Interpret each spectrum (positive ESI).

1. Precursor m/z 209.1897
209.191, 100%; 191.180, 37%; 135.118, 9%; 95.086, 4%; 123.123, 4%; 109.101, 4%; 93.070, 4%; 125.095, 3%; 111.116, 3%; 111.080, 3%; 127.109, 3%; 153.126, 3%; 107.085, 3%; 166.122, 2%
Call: Composition C14H25O+; not identified further. Estimated probability 1.00. Elutes at 6.5 min.
Annotated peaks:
- 93.070 C7H9+
- 95.086 C7H11+
- 107.085 C8H11+
- 109.101 C8H13+
- 111.080 C7H11O+ loss of C7H14
- 111.116 C8H15+ loss of C6H10O
- 125.095 C8H13O+ loss of C6H12
- 153.126 C10H17O+ loss of C4H8
- 191.180 C14H23+ loss of H2O
- 209.191 C14H25O+ (precursor)

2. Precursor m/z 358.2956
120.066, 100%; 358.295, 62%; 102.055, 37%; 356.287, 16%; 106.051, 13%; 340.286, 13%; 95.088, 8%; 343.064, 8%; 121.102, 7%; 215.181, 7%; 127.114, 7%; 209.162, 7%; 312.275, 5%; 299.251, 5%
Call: Composition C20H40NO4+; not identified further. Likely class: Carboxylic acids and derivatives. Estimated probability 0.99. Elutes at 6.7 min.
Annotated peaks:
- 102.055 C4H8NO2+
- 106.051 C3H8NO3+
- 120.066 C4H10NO3+
- 121.102 C9H13+
- 340.286 C20H38NO3+ loss of H2O
- 358.295 C20H40NO4+ (precursor)

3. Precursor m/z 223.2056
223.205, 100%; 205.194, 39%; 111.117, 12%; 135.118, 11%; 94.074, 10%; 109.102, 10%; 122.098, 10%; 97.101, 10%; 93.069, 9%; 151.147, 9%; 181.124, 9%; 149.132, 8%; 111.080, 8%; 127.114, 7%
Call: Composition C15H27O+; not identified further. Estimated probability 1.00. Elutes at 6.8 min.
Annotated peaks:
- 93.069 C7H9+
- 97.101 C7H13+
- 109.102 C8H13+
- 111.080 C7H11O+
- 111.117 C8H15+
- 149.132 C11H17+ loss of C4H10O
- 151.147 C11H19+ loss of C4H8O
- 205.194 C15H25+ loss of H2O
- 223.205 C15H27O+ (precursor)

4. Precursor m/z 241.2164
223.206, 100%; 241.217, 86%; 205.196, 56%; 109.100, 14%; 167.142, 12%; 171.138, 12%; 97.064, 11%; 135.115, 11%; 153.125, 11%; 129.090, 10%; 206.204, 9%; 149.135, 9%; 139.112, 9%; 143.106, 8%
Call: Ion C15H29O2+, likely [M+H]+ of C15H28O2; structure open. Estimated probability 0.93. Elutes at 6.8 min.
Annotated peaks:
- 97.064 C6H9O+
- 109.100 C8H13+
- 129.090 C7H13O2+
- 139.112 C9H15O+
- 143.106 C8H15O2+ loss of C7H14
- 167.142 C11H19O+ loss of C4H10O
- 171.138 C10H19O2+ loss of C5H10
- 205.196 C15H25+ loss of 2 H2O
- 223.206 C15H27O+ loss of H2O
- 241.217 C15H29O2+ (precursor)

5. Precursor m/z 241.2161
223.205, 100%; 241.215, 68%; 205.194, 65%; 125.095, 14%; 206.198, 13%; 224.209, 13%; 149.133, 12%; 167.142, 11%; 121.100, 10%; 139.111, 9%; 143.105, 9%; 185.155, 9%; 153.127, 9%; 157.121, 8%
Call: Ion C15H29O2+, likely [M+H]+ of C15H28O2; structure open. Estimated probability 0.94. Elutes at 6.9 min.
Annotated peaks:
- 121.100 C9H13+
- 125.095 C8H13O+
- 139.111 C9H15O+
- 153.127 C10H17O+ loss of C5H12O
- 167.142 C11H19O+ loss of C4H10O
- 185.155 C11H21O2+ loss of C4H8
- 205.194 C15H25+ loss of 2 H2O
- 223.205 C15H27O+ loss of H2O
- 241.215 C15H29O2+ (precursor)

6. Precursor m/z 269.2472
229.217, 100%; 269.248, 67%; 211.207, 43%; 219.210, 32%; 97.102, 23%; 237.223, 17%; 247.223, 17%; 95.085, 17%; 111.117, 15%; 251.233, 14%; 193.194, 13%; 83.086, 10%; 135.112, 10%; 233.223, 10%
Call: Composition C17H33O2+; not identified further. Estimated probability 0.93. Elutes at 6.9 min.
Annotated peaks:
- 83.086 C6H11+
- 95.085 C7H11+
- 97.102 C7H13+
- 111.117 C8H15+
- 193.194 C14H25+ loss of C3H8O2
- 211.207 C14H27O+ loss of C3H6O
- 219.210 C16H27+ loss of CH6O2
- 229.217 C14H29O2+ loss of C3H4
- 237.223 C16H29O+ loss of CH4O
- 269.248 C17H33O2+ (precursor)

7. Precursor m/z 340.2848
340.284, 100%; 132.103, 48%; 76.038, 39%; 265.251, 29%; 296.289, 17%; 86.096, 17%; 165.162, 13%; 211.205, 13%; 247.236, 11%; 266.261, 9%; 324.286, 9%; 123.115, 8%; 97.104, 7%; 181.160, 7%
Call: Composition C20H38NO3+; not identified further. Estimated probability 0.99. Elutes at 7.0 min.
Chance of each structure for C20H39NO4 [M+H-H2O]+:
- 2-(12-hydroxyoctadecanoylamino)acetic acid, CCCCCCC(O)CCCCCCCCCCC(=O)NCC(=O)O, p=0.06
- other, p=0.94
Annotated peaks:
- 76.038 C2H6NO2+
- 86.096 C5H12N+
- 132.103 C6H14NO2+
- 211.205 C14H27O+
- 265.251 C18H33O+ loss of C2H5NO2
- 340.284 C20H38NO3+ (precursor)

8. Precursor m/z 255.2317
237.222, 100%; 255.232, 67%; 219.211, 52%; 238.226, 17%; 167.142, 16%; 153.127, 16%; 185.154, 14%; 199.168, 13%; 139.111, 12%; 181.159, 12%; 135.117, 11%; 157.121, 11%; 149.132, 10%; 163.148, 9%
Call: Composition C16H31O2+; not identified further. Estimated probability 1.00. Elutes at 7.1 min.
Annotated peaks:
- 135.117 C10H15+
- 139.111 C9H15O+
- 153.127 C10H17O+
- 157.121 C9H17O2+ loss of C7H14
- 167.142 C11H19O+ loss of C5H12O
- 181.159 C12H21O+ loss of C4H10O
- 185.154 C11H21O2+ loss of C5H10
- 199.168 C12H23O2+ loss of C4H8
- 219.211 C16H27+ loss of 2 H2O
- 237.222 C16H29O+ loss of H2O
- 255.232 C16H31O2+ (precursor)

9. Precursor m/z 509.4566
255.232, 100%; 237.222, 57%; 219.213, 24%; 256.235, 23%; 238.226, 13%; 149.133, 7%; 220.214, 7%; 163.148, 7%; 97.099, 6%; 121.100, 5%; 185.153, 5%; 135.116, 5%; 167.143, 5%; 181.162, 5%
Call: Composition C32H61O4+; not identified further. Estimated probability 1.00. Elutes at 7.2 min.
Annotated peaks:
- 121.100 C9H13+
- 135.116 C10H15+
- 149.133 C11H17+
- 163.148 C12H19+
- 167.143 C11H19O+
- 185.153 C11H21O2+
- 237.222 C16H29O+
- 255.232 C16H31O2+

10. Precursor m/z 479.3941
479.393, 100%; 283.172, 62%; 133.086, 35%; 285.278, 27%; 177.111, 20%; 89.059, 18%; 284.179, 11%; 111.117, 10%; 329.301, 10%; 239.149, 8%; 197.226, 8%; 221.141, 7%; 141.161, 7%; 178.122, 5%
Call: Ion C26H55O7+, likely [M+H]+ of C26H54O7; structure open. Likely class: Organooxygen compounds. Estimated probability 0.95. Elutes at 7.4 min.
Chance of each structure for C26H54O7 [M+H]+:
- 3,6,9,12,15,18-Hexaoxadotriacontan-1-ol, CCCCCCCCCCCCCCOCCOCCOCCOCCOCCOCCO, p=0.47
- other, p=0.53
Annotated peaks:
- 111.117 C8H15+
- 197.226 C14H29+
- 239.149 C10H23O6+
- 283.172 C12H27O7+
- 285.278 C18H37O2+
- 479.393 C26H55O7+ (precursor)

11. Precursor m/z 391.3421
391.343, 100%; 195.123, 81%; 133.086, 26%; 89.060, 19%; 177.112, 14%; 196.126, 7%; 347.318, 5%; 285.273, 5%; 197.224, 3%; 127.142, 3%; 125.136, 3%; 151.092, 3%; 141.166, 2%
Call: Ion C22H47O5+, likely [M+H]+ of C22H46O5; structure open. Likely class: Organooxygen compounds. Estimated probability 0.96. Elutes at 7.4 min.
Chance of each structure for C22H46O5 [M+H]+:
- 2-[2-[2-(2-tetradecoxyethoxy)ethoxy]ethoxy]ethanol, CCCCCCCCCCCCCCOCCOCCOCCOCCO, p=0.48
- other, p=0.52
Annotated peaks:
- 195.123 C8H19O5+
- 347.318 C20H43O4+ loss of C2H4O
- 391.343 C22H47O5+ (precursor)

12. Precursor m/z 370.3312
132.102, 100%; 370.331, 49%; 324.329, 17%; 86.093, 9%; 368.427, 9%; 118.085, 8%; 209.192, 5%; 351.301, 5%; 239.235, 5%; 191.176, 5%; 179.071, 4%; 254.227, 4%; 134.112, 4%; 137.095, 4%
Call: Composition C22H44NO3+; not identified further. Estimated probability 0.99. Elutes at 7.6 min.
Annotated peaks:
- 118.085 C5H12NO2+
- 132.102 C6H14NO2+
- 239.235 C16H31O+
- 370.331 C22H44NO3+ (precursor)

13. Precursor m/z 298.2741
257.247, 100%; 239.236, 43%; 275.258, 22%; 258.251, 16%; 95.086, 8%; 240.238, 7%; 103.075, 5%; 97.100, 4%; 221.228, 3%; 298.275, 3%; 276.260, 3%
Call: Composition C18H36NO2+; not identified further. Estimated probability 0.95. Elutes at 7.6 min.
Annotated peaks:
- 95.086 C7H11+
- 97.100 C7H13+
- 103.075 C5H11O2+
- 239.236 C16H31O+ loss of C2H5NO
- 257.247 C16H33O2+ loss of C2H3N
- 298.275 C18H36NO2+ (precursor)

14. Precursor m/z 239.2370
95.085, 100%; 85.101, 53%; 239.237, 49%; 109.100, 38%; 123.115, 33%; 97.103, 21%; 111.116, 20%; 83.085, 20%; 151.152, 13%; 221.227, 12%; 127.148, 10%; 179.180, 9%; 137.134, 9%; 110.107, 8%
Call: Composition C16H31O+; not identified further. Likely class: Fatty Acyls. Estimated probability 1.00. Elutes at 7.6 min.
Annotated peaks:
- 83.085 C6H11+
- 85.101 C6H13+
- 95.085 C7H11+
- 109.100 C8H13+
- 111.116 C8H15+
- 123.115 C9H15+
- 127.148 C9H19+
- 179.180 C13H23+ loss of C3H8O
- 221.227 C16H29+ loss of H2O
- 239.237 C16H31O+ (precursor)

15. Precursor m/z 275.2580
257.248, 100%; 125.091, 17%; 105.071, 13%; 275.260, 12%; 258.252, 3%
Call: Ion formula probably C16H35O3+. Estimated probability 0.66. Elutes at 7.7 min.
Annotated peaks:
- 257.248 C16H33O2+ loss of H2O
- 275.260 C16H35O3+ (precursor)

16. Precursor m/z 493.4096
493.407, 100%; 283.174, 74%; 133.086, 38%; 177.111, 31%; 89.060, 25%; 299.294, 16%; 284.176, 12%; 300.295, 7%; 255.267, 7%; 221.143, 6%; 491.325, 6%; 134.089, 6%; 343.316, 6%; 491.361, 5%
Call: Ion C27H57O7+, likely [M+H]+ of C27H56O7; structure open. Likely class: Organooxygen compounds. Estimated probability 0.98. Elutes at 7.7 min.
Chance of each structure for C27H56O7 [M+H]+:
- CCCCCCCCCCCCCCCOCCOCCOCCOCCOCCOCCO, p=0.45
- CC(C)CCCC(C)CCCC(C)CCOCCOCCOCCOCCOCCOCCO, p=0.04
- other, p=0.51
Annotated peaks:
- 255.267 C17H35O+
- 283.174 C12H27O7+
- 299.294 C19H39O2+
- 493.407 C27H57O7+ (precursor)

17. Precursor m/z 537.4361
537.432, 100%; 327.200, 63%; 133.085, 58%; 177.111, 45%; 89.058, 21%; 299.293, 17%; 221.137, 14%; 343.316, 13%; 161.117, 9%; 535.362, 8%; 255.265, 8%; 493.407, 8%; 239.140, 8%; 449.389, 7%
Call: Ion C29H61O8+, likely [M+H]+ of C29H60O8; structure open. Likely class: Organooxygen compounds. Estimated probability 0.92. Elutes at 7.7 min.
Chance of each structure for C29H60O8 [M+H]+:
- CCCCCCCCCCCCCCCOCCOCCOCCOCCOCCOCCOCCO, p=0.29
- other, p=0.71
Annotated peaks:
- 161.117 C8H17O3+
- 299.293 C19H39O2+
- 327.200 C14H31O8+
- 493.407 C27H57O7+ loss of C2H4O
- 537.432 C29H61O8+ (precursor)

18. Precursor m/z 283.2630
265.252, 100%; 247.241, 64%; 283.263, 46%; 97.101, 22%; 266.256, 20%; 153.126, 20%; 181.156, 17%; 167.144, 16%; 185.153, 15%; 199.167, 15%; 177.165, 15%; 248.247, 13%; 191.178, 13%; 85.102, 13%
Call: Composition C18H35O2+; not identified further. Estimated probability 1.00. Elutes at 7.7 min.
Annotated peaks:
- 85.102 C6H13+
- 97.101 C7H13+
- 167.144 C11H19O+
- 185.153 C11H21O2+ loss of C7H14
- 199.167 C12H23O2+ loss of C6H12
- 247.241 C18H31+ loss of 2 H2O
- 265.252 C18H33O+ loss of H2O
- 283.263 C18H35O2+ (precursor)

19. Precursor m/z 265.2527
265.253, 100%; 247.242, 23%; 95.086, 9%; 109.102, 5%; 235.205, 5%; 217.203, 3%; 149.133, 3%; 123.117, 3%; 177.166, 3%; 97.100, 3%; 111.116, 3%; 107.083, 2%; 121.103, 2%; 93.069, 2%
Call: Composition C18H33O+; not identified further. May be an in-source fragment. Estimated probability 1.00. Elutes at 7.8 min.
Annotated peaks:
- 93.069 C7H9+
- 95.086 C7H11+
- 97.100 C7H13+
- 109.102 C8H13+
- 111.116 C8H15+
- 123.117 C9H15+
- 149.133 C11H17+
- 235.205 C16H27O+ loss of C2H6
- 247.242 C18H31+ loss of H2O
- 265.253 C18H33O+ (precursor)

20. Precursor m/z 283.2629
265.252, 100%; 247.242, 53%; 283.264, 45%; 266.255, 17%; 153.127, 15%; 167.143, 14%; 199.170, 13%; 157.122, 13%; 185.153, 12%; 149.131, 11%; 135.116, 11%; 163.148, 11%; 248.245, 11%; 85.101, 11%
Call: Composition C18H35O2+; not identified further. Estimated probability 1.00. Elutes at 7.8 min.
Annotated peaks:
- 85.101 C6H13+
- 135.116 C10H15+
- 149.131 C11H17+
- 153.127 C10H17O+
- 157.122 C9H17O2+
- 167.143 C11H19O+
- 185.153 C11H21O2+ loss of C7H14
- 199.170 C12H23O2+ loss of C6H12
- 247.242 C18H31+ loss of 2 H2O
- 265.252 C18H33O+ loss of H2O
- 283.264 C18H35O2+ (precursor)

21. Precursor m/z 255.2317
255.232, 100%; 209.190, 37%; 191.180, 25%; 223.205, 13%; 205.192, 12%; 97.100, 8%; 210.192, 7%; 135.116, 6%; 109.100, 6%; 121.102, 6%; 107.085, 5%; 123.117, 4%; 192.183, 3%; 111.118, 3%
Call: Composition C16H31O2+; not identified further. Likely class: Fatty Acyls. Estimated probability 1.00. Elutes at 7.8 min.
Annotated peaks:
- 97.100 C7H13+
- 107.085 C8H11+
- 109.100 C8H13+
- 111.118 C8H15+
- 121.102 C9H13+
- 123.117 C9H15+
- 135.116 C10H15+
- 191.180 C14H23+ loss of C2H8O2
- 209.190 C14H25O+ loss of C2H6O
- 223.205 C15H27O+ loss of CH4O
- 255.232 C16H31O2+ (precursor)

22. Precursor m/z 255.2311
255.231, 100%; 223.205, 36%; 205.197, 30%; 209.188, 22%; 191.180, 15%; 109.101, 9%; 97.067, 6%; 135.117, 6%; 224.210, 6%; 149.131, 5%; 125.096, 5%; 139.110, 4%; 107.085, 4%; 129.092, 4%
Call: Composition C16H31O2+; not identified further. Likely class: Fatty Acyls. Estimated probability 1.00. Elutes at 7.9 min.
Annotated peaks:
- 107.085 C8H11+
- 109.101 C8H13+
- 125.096 C8H13O+
- 135.117 C10H15+
- 139.110 C9H15O+
- 191.180 C14H23+ loss of C2H8O2
- 209.188 C14H25O+ loss of C2H6O
- 223.205 C15H27O+ loss of CH4O
- 255.231 C16H31O2+ (precursor)

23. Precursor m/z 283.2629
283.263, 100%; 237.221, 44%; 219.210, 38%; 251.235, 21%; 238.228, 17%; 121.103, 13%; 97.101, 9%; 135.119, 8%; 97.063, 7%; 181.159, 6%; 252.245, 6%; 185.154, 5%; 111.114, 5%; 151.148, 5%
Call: Composition C18H35O2+; not identified further. Likely class: Fatty Acyls. Estimated probability 1.00. Elutes at 8.4 min.
Annotated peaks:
- 97.063 C6H9O+
- 97.101 C7H13+
- 151.148 C11H19+
- 181.159 C12H21O+
- 185.154 C11H21O2+ loss of C7H14
- 219.210 C16H27+ loss of C2H8O2
- 237.221 C16H29O+ loss of C2H6O
- 251.235 C17H31O+ loss of CH4O
- 283.263 C18H35O2+ (precursor)

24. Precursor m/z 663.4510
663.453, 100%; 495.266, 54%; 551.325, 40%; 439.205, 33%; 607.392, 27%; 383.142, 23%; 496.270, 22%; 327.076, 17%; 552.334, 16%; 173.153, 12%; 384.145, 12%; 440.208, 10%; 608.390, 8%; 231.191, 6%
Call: Formula C42H63O4P, ion [M+H]+. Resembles Tris(2,4-di-tert-butylphenyl)phosphate (c1cc(C(C)(C)C)cc(C(C)(C)C)c1OP(=O)(Oc1ccc(C(C)(C)C)cc1C(C)(C)C)Oc1ccc(C(C)(C)C)cc1C(C)(C)C) but not peak for peak; possibly an isomer. Belongs to Organic acids and derivatives > Organic phosphoric acids and derivatives. Elutes at 9.2 min.
Annotated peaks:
- 327.076 C18H16O4P+
- 383.142 C22H24O4P+
- 439.205 C26H32O4P+
- 495.266 C30H40O4P+
- 551.325 C34H48O4P+
- 607.392 C38H56O4P+ loss of C4H8
- 663.453 C42H64O4P+ (precursor)

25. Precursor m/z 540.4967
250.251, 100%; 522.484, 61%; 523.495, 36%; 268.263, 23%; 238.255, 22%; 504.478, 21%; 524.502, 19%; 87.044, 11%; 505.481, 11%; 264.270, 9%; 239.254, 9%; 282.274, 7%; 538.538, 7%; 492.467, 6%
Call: Composition C33H66NO4+; not identified further. Estimated probability 1.00. Elutes at 9.3 min.
Annotated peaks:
- 87.044 C4H7O2+
- 250.251 C17H32N+
- 264.270 C18H34N+
- 268.263 C17H34NO+
- 504.478 C33H62NO2+ loss of 2 H2O
- 522.484 C33H64NO3+ loss of H2O

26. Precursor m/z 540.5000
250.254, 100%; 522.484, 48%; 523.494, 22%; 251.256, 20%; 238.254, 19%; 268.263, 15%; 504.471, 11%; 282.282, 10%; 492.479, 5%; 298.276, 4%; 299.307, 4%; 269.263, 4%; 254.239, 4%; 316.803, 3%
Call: Composition C33H66NO4+; not identified further. Estimated probability 1.00. Elutes at 9.3 min.
Annotated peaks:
- 238.254 C16H32N+
- 250.254 C17H32N+
- 268.263 C17H34NO+
- 298.276 C18H36NO2+
- 492.479 C32H62NO2+ loss of CH4O2
- 522.484 C33H64NO3+ loss of H2O

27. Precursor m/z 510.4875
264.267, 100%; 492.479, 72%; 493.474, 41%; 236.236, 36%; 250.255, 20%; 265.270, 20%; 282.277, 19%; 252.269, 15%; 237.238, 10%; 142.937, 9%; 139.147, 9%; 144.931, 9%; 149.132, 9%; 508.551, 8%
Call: [M+H]+ of Cer 32:1;O2, C32H63NO3 (rule-based lipid annotation). Elutes at 9.3 min.
Annotated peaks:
- 139.147 C10H19+
- 149.132 C11H17+
- 236.236 C16H30N+
- 252.269 C17H34N+
- 264.267 C18H34N+
- 282.277 C18H36NO+
- 492.479 C32H62NO2+ loss of H2O

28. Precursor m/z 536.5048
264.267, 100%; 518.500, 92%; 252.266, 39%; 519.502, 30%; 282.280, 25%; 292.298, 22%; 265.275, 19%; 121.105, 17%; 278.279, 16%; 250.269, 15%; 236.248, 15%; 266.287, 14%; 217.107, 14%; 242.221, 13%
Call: Cer 18:1;O2/16:1, C34H65NO3, [M+H]+; ceramide by its class-specific fragments. Elutes at 9.5 min.
Annotated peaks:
- 252.266 C17H34N+
- 264.267 C18H34N+
- 282.280 C18H36NO+
- 292.298 C20H38N+

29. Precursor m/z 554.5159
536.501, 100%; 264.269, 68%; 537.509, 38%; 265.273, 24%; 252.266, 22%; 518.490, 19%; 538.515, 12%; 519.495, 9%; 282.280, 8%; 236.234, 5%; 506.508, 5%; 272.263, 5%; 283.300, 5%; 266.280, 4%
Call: Ion C34H68NO4+, likely [M+H]+ of C34H67NO4; structure open. Likely class: Organooxygen compounds. Estimated probability 0.97. Elutes at 9.5 min.
Annotated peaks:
- 264.269 C18H34N+
- 282.280 C18H36NO+
- 283.300 C19H39O+
- 518.490 C34H64NO2+ loss of 2 H2O
- 536.501 C34H66NO3+ loss of H2O

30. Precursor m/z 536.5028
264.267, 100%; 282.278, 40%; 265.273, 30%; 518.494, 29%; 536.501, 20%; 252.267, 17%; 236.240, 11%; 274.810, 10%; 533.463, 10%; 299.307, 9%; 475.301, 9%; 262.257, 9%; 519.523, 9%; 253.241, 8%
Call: Head-group and chain ions give ceramide: Cer 18:1;O2/16:1, C34H65NO3, [M+H]+. Co-elutes with scan 29, which gives this ion as a fragment: possibly formed in the source. Elutes at 9.5 min.
Annotated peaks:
- 252.267 C17H34N+
- 264.267 C18H34N+
- 282.278 C18H36NO+
- 518.494 C34H64NO2+ loss of H2O
- 536.501 C34H66NO3+ (precursor)

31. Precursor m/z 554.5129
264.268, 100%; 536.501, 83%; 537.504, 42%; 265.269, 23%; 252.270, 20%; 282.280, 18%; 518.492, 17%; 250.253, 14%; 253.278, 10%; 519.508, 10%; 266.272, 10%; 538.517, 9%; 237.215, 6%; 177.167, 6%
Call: Ion C34H68NO4+, likely [M+H]+ of C34H67NO4; structure open. Likely class: Organooxygen compounds. Estimated probability 0.96. Elutes at 9.6 min.
Annotated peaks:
- 250.253 C17H32N+
- 252.270 C17H34N+
- 264.268 C18H34N+
- 282.280 C18H36NO+
- 518.492 C34H64NO2+ loss of 2 H2O
- 536.501 C34H66NO3+ loss of H2O

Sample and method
Sample origin: Homo sapiens
Mass spectrometer: maXis
Study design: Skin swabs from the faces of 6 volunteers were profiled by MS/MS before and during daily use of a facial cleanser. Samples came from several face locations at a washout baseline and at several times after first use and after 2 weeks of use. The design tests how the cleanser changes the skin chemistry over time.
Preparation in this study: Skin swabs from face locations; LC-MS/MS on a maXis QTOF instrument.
Treatment: Colgate facial cleanser
Time: day 14, 0 hours after use
Material: facial skin swab
Data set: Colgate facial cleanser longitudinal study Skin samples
Keywords: Facial cleanser, skin, temporal
